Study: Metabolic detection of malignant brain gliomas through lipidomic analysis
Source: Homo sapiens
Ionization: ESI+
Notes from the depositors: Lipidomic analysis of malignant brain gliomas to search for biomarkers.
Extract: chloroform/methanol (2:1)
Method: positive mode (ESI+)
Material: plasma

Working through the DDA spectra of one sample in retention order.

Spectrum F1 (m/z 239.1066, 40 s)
strong (>30%): 102.128 [C6H16N+ (loss of C2H3NO4S)] 239.106 [precursor]
medium (5-30%): 80.949 82.946 88.076 [C4H10NO+ (loss of C4H9NO3S)] 116.144 [C7H18N+ (loss of CHNO4S)] 131.118 [C6H15N2O+ (loss of C2H4O3S)] 180.904
weak (<5%): 70.066 [C4H8N+ (loss of C4H11NO4S)] 84.082 100.077 112.100 128.095 143.118 152.038 [C4H10NO3S+ (loss of C4H9NO)] 164.930 192.056 198.186
Best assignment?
4-(2-Hydroxyethyl)-1-piperazineethanesulfonic acid, O=S(=O)(O)CCN1CCN(CCO)CC1; C8H18N2O4S, [M+H]+. No standard was run. Class: Diazinanes. (p = 0.96).
Possible structures for C8H18N2O4S [M+H]+ (probability): 4-(2-Hydroxyethyl)-1-piperazineethanesulfonic acid, O=S(=O)(O)CCN1CCN(CCO)CC1: 0.96; not listed: 0.04

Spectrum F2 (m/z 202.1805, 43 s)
strong (>30%): 102.092 [C5H12NO+ (loss of C6H12O)] 202.181 [precursor]
medium (5-30%): 62.061 [C2H8NO+ (loss of C9H16O)] 85.066 [C5H9O+ (loss of C6H15NO)]
weak (<5%): 81.071 [C6H9+ (loss of C5H15NO2)] 84.082 [C5H10N+ tetrahydropyridinium (piperidine type)] 103.095 123.117 [C9H15+ (loss of C2H9NO2)] 146.118 [C7H16NO2+ (loss of C4H8)] 174.092
What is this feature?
[M+H]+, C11H23NO2, CC1(C)CC(O)CC(C)(C)N1CCO, 4-Hydroxy-1-(2-hydroxyethyl)-2,2,6,6-tetramethylpiperidine [level 2] Stereochemistry is not determined.

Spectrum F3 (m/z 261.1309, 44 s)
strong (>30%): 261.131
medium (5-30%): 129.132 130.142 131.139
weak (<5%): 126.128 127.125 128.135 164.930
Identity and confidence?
Unknown.

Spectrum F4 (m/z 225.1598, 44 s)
strong (>30%): 122.097 [C8H12N+ (loss of C4H9NO2)] 150.092 [C9H12NO+ (loss of C3H9NO)] 168.102 [C9H14NO2+ (loss of C3H7N)] 225.160 [precursor]
medium (5-30%): 58.066 [C3H8N+ (loss of C9H13NO2)] 84.045 [C4H6NO+ (loss of C8H15NO)] 96.922 98.920 108.081 [C7H10N+ (loss of C5H11NO2)] 140.107 [C8H14NO+ (loss of C4H7NO)] 166.123 [C10H16NO+ (loss of C2H5NO)] 179.155 [C11H19N2+ (loss of CH2O2)] 207.150 [C12H19N2O+ (loss of H2O)]
weak (<5%): 80.949 98.097 107.074 110.061 [C6H8NO+ (loss of C6H13NO)] 123.100 151.095 164.931 169.105 189.139 [C12H17N2+ (loss of 2 H2O)] 190.123 192.125 208.134
Annotation?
Ion C12H21N2O2+, likely [M+H]+ of C12H20N2O2; structure open. (p = 0.92)

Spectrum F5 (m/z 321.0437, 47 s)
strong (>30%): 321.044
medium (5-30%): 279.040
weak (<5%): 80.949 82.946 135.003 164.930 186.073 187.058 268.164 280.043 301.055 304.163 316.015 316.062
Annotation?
Unassigned.

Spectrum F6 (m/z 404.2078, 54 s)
strong (>30%): 105.070 [C8H9+] 121.065 [C8H9O+]
medium (5-30%): 69.034 [C4H5O+] 93.071 [C7H9+] 129.055 [C6H9O3+] 147.065 [C6H11O4+] 387.181 [C22H27O6+ (loss of NH3)]
weak (<5%): 59.061 83.050 85.029 106.074 111.045 [C6H7O2+] 119.050 [C8H7O+] 122.068 267.123 [C14H19O5+ (loss of C8H11NO)]
Which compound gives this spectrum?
Ion C22H30NO6+, likely [M+NH4]+ of C22H26O6; structure open. (p = 0.98).
Possible structures for C22H26O6 [M+NH4]+ (probability): Cc1ccc(C2OC3COC(c4ccc(C)cc4)OC3C(C(O)CO)O2)cc1: 0.47; Cc1ccc(C2OCC(C(O)C(O)C3COC(c4ccc(C)cc4)O3)O2)cc1: 0.09; Cc1ccccc1C1OC2COC(c3ccccc3C)OC2C(C(O)CO)O1: 0.04; Cc1ccc(C2OCC(C3OC(c4ccc(C)cc4)OC3C(O)CO)O2)cc1: 0.03; not listed: 0.37

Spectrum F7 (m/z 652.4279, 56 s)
strong (>30%): 89.060 [C4H9O2+] 121.065 [C8H9O+] 133.086 [C6H13O3+] 177.128 [C12H17O+] 221.154 [C14H21O2+]
medium (5-30%): 57.071 [C4H9+] 87.045 [C4H7O2+] 131.070 [C6H11O3+] 147.081 [C10H11O+] 177.112 [C8H17O4+] 196.220 239.248 342.154 453.279 538.278 628.691 635.402 [C32H59O12+ (loss of NH3)] 652.428 [precursor]
weak (<5%): 193.177 215.990
Best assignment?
Ion C32H62NO12+, likely [M+NH4]+ of C32H58O12; structure open. Class: Benzene and substituted derivatives. (p = 0.96).
Possible structures for C32H58O12 [M+NH4]+ (probability): CC(C)(C)c1ccc(OCCOCCOCCOCCOCCOCCOCCOCCOCCOCCOCCO)cc1 (in silico): 0.22; not listed: 0.78

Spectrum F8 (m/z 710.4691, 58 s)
strong (>30%): 71.086 [C5H11+] 87.045 [C4H7O2+] 89.060 [C4H9O2+] 121.065 [C8H9O+] 133.086 [C6H13O3+] 191.143 [C13H19O+] 235.169 710.471 [precursor]
medium (5-30%): 92.091 131.071 [C6H11O3+] 147.081 [C10H11O+] 165.091 [C10H13O2+] 175.096 177.112 [C8H17O4+] 279.197 [C17H27O3+] 693.444 [C35H65O13+ (loss of NH3)]
weak (<5%): 59.061 66.072 180.058 211.135 233.191 386.770
Identity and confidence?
Ion C35H68NO13+, likely [M+NH4]+ of C35H64O13; structure open. (p = 0.99).
Possible structures for C35H64O13 [M+NH4]+ (probability): CCC(C)(C)c1ccc(OCCOCCOCCOCCOCCOCCOCCOCCOCCOCCOCCOCCO)cc1 (in silico): 0.19; not listed: 0.81

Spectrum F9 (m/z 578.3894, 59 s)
strong (>30%): 71.086 [C5H11+] 89.060 [C4H9O2+] 121.065 [C8H9O+] 133.086 [C6H13O3+] 191.143 [C13H19O+] 235.169 561.364 [C29H53O10+ (loss of NH3)] 578.390 [precursor]
medium (5-30%): 87.045 [C4H7O2+] 93.070 [C7H9+] 102.128 104.071 116.107 119.086 [C9H11+] 131.071 [C6H11O3+] 147.081 [C10H11O+] 149.096 [C10H13O+] 162.113 [C7H16NO3+] 165.091 [C10H13O2+] 177.112 [C8H17O4+] 279.196 [C17H27O3+] 311.126 562.366
weak (<5%): 58.066 91.055 [C7H7+] 107.086 116.144 119.050 135.081 [C9H11O+] 163.115 167.107 209.118 [C12H17O3+] 217.159 [C15H21O+] 221.139 [C10H21O5+] 235.132 261.185
Best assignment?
The ion is C29H56NO10+. (p = 0.97)

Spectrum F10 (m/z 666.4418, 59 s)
strong (>30%): 71.086 [C5H11+] 89.060 [C4H9O2+] 121.065 [C8H9O+] 133.086 [C6H13O3+] 191.144 [C13H19O+] 235.169 666.441 [precursor]
medium (5-30%): 87.045 [C4H7O2+] 147.081 [C10H11O+] 177.112 279.198 [C17H27O3+] 649.419 [C33H61O12+ (loss of NH3)]
weak (<5%): 88.113 91.055 119.049 119.085 [C9H11+] 119.887 131.070 149.096 165.091 [C10H13O2+] 184.073 217.160
Annotation?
Ion C33H64NO12+, likely [M+NH4]+ of C33H60O12; structure open. Class: Benzene and substituted derivatives. (p = 0.99).
Possible structures for C33H60O12 [M+NH4]+ (probability): CCC(C)(C)c1ccc(OCCOCCOCCOCCOCCOCCOCCOCCOCCOCCOCCO)cc1 (in silico): 0.19; not listed: 0.81

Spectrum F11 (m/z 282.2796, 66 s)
strong (>30%): 184.206 [C12H26N+ (loss of C6H10O)] 282.280 [precursor]
medium (5-30%): 133.065 185.210
weak (<5%): 69.071 134.069 150.027 151.028
Annotation?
The ion is C18H36NO+. May be an in-source fragment. (p = 0.99)

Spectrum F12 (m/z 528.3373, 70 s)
strong (>30%): 85.029 [C4H5O2+] 127.039 [C6H7O3+] 145.050 [C6H9O4+]
medium (5-30%): 61.029 [C2H5O2+] 69.034 [C4H5O+] 91.040 [C3H7O3+] 97.029 [C5H5O2+] 109.029 [C6H5O2+] 163.060 [C6H11O5+]
weak (<5%): 71.086 73.029 81.034 [C5H5O+] 99.045 [C5H7O2+] 325.114
Which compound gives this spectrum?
Ion C24H50NO11+, likely [M+NH4]+ of C24H46O11; structure open. Class: Fatty Acyls. (p = 0.98)

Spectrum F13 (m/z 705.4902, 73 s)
strong (>30%): 59.061 [C2H7N2+] 102.128 [C6H16N+]
medium (5-30%): 89.061 [C4H9O2+] 705.491 [precursor]
weak (<5%): 88.113 133.086 357.278
What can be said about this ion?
The ion is C36H69N2O11+. Another ion of the same compound would help confirm this. (p = 0.92)

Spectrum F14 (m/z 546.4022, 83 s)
strong (>30%): 71.086 [C5H11+] 89.060 121.065 [C8H9O+] 133.086 529.374 [C29H53O8+ (loss of NH3)]
medium (5-30%): 57.071 [C4H9+] 87.045 [C4H7O2+] 93.071 [C7H9+] 104.108 147.081 [C10H11O+] 165.091 [C10H13O2+] 177.112 184.074 209.117 [C12H17O3+] 247.206 291.232 [C19H31O2+] 335.258 403.233 [C20H35O8+ (loss of C9H21N)] 530.378 546.402 [precursor]
weak (<5%): 69.071 85.102 90.064 91.055 [C7H7+] 119.049 119.086 131.071 135.081 [C9H11O+] 149.096 163.112 [C11H15O+] 191.107 221.139 248.210 292.236 315.181 404.237
Identity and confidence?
The ion is C29H56NO8+. Class: Benzene and substituted derivatives. (p = 1.00)

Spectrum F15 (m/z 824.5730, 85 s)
strong (>30%): 89.060 [C4H9O2+] 133.086 [C6H13O3+] 824.574 [precursor]
medium (5-30%): 71.086 [C5H11+] 85.102 [C6H13+] 87.045 [C4H7O2+] 91.055 [C7H7+] 121.065 [C8H9O+] 131.071 [C6H11O3+] 147.081 [C10H11O+] 149.096 [C10H13O+] 165.091 [C10H13O2+] 175.097 [C8H15O4+] 177.113 [C8H17O4+] 261.222 [C18H29O+] 305.248 [C20H33O2+] 349.274 [C22H37O3+] 807.546
weak (<5%): 73.066 [C4H9O+] 83.086 119.049 119.086 135.081 [C9H11O+] 163.112 191.107 219.123 221.139 309.190 808.551
What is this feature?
Ion C42H82NO14+, likely [M+NH4]+ of C42H78O14; structure open. (p = 0.90).
Possible structures for C42H78O14 [M+NH4]+ (probability): CCCCCCCCCCc1ccc(OCCOCCOCCOCCOCCOCCOCCOCCOCCOCCOCCOCCOCCO)cc1 (in silico): 0.13; not listed: 0.87

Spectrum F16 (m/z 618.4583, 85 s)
strong (>30%): 89.060 618.458 [precursor]
medium (5-30%): 71.086 [C5H11+] 85.102 [C6H13+] 87.045 [C4H7O2+] 121.065 [C8H9O+] 133.086 165.091 [C10H13O2+] 177.112 247.206 291.232 [C19H31O2+] 447.260 [C22H39O9+ (loss of C11H25N)] 573.401 [C31H57O9+ (loss of C2H7N)]
weak (<5%): 57.071 [C4H9+] 88.113 90.064 91.055 93.070 [C7H9+] 131.071 [C6H11O3+] 134.090 135.080 147.080 [C10H11O+] 149.096 [C10H13O+] 175.097 191.107 209.118 [C12H17O3+] 211.132 221.139 235.134 255.159 273.221 292.235 335.260 [C21H35O3+] 529.372 574.406
Which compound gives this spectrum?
Ion C33H64NO9+, likely [M+NH4]+ of C33H60O9; structure open. (p = 0.95)

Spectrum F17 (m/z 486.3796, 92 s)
strong (>30%): 315.181 [C16H27O6+ (loss of C11H25N)] 441.322 [C25H45O6+ (loss of C2H7N)] 486.380 [precursor]
medium (5-30%): 71.086 [C5H11+] 85.102 [C6H13+] 89.060 121.065 [C8H9O+] 133.086 165.091 [C10H13O2+]
weak (<5%): 57.071 87.044 87.910 88.113 92.091 127.922 166.096 177.112 209.118 [C12H17O3+] 247.206 [C17H27O+] 291.233 316.184 366.178 442.325
What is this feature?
Ion C27H52NO6+, likely [M+NH4]+ of C27H48O6; structure open. (p = 0.93)

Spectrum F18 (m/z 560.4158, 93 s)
strong (>30%): 85.102 [C6H13+] 89.060 121.065 [C8H9O+] 133.086 543.390 [C30H55O8+ (loss of NH3)]
medium (5-30%): 57.071 [C4H9+] 71.086 [C5H11+] 87.045 [C4H7O2+] 93.070 [C7H9+] 147.080 [C10H11O+] 165.091 [C10H13O2+] 177.112 209.118 [C12H17O3+] 261.221 305.248 349.274 403.233 544.393 560.416 [precursor]
weak (<5%): 69.071 74.097 83.086 91.055 [C7H7+] 119.050 119.086 135.081 149.096 163.112 221.138 306.251 315.181 359.207 404.237
What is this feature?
Ion C30H58NO8+, likely [M+NH4]+ of C30H54O8; structure open. (p = 0.98)
